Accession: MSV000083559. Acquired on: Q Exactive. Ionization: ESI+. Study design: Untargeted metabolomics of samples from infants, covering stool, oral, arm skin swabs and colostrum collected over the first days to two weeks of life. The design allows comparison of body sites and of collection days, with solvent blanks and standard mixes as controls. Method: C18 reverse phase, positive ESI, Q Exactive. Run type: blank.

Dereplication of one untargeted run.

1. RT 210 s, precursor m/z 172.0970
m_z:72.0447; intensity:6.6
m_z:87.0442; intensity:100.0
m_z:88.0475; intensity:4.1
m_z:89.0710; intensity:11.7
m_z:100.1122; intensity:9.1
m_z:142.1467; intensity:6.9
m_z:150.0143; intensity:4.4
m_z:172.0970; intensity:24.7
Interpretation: Composition C8H14NO3+; not identified further.
Annotated peaks: 172.0970 C8H14NO3+ (precursor) | 100.1122 C6H14N+ (loss of C2O3) | 87.0442 C4H7O2+ (loss of C4H7NO) | 72.0447 C3H6NO+ (loss of C5H8O2)

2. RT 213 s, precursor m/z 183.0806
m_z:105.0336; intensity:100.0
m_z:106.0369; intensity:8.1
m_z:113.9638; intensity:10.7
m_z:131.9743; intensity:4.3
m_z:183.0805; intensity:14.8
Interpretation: Benzophenone, O=C(c1ccccc1)c1ccccc1; C13H10O, [M+H]+. No standard was run. Likely class: Benzene and substituted derivatives.
Ranked candidates for C13H10O [M+H]+: 0.94 Benzophenone, O=C(c1ccccc1)c1ccccc1 | 0.06 other
Annotated peaks: 183.0805 C13H11O+ (precursor) | 105.0336 C7H5O+ benzoyl

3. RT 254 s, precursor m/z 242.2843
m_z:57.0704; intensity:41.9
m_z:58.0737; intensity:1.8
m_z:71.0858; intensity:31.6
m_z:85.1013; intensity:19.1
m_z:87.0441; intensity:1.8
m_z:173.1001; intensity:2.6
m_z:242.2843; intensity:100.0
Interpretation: Composition C16H36N+; not identified further.
Annotated peaks: 242.2843 C16H36N+ (precursor) | 85.1013 C6H13+ (loss of C10H23N) | 71.0858 C5H11+ (loss of C11H25N) | 57.0704 C4H9+ (loss of C12H27N)

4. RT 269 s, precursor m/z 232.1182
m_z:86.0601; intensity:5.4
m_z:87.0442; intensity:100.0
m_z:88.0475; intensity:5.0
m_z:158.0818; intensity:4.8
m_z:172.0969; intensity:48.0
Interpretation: Likely formula C10H17NO5 ([M+H]+, ion C10H18NO5+). Likely class: Carboxylic acids and derivatives.
Ranked candidates for C10H17NO5 [M+H]+: 0.32 2-[acetyl(2-acetyloxyethyl)amino]ethyl acetate, CC(=O)OCCN(CCOC(C)=O)C(C)=O | 0.68 other
Annotated peaks: 172.0969 C8H14NO3+ (loss of C2H4O2) | 158.0818 C7H12NO3+ (loss of C3H6O2) | 87.0442 C4H7O2+ (loss of C6H11NO3) | 86.0601 C4H8NO+ (loss of C6H10O4)

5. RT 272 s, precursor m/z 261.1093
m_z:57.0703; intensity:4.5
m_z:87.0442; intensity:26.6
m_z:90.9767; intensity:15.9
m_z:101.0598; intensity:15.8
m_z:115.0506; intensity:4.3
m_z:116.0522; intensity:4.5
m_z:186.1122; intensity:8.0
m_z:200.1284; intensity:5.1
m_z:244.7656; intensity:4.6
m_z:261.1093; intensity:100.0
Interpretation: Likely formula C13H18O4 ([M+Na]+, ion C13H18NaO4+). Another ion of the same compound would help confirm this.
Annotated peaks: 261.1093 C13H18NaO4+ (precursor) | 101.0598 C5H9O2+ (loss of C8H9NaO2) | 87.0442 C4H7O2+ (loss of C9H11NaO2) | 57.0703 C4H9+
